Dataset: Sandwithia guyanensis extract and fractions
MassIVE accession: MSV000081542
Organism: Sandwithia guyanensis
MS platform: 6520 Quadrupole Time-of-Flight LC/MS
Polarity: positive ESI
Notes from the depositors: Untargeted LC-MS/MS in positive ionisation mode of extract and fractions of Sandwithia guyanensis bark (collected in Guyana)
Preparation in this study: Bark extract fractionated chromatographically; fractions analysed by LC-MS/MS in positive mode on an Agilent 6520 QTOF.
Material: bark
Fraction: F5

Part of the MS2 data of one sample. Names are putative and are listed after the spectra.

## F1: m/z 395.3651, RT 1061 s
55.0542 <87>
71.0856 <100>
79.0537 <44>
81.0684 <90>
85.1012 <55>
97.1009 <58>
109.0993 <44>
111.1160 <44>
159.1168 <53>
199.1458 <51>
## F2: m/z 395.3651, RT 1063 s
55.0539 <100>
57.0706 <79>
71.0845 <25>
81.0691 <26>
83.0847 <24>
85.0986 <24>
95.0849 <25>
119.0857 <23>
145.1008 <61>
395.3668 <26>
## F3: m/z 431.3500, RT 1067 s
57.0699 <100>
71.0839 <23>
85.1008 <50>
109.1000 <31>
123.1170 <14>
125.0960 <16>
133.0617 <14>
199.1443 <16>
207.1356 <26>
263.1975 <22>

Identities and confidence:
F1 (395.3651): Ion formula C29H47+; adduct and structure open. Likely class: Steroids and steroid derivatives.
Fragment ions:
55.0542 = C4H7+
71.0856 = C5H11+
79.0537 = C6H7+
85.1012 = C6H13+
97.1009 = C7H13+
111.1160 = C8H15+
159.1168 = C12H15+
F2 (395.3651): Ion formula C29H47+; adduct and structure open.
Fragment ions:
55.0539 = C4H7+
57.0706 = C4H9+
81.0691 = C6H9+
83.0847 = C6H11+
95.0849 = C7H11+
119.0857 = C9H11+
145.1008 = C11H13+
395.3668 = C29H47+ precursor
F3 (431.3500): Ion formula C28H47O3+; adduct and structure open.
Fragment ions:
57.0699 = C4H9+
85.1008 = C6H13+
123.1170 = C9H15+
125.0960 = C8H13O+
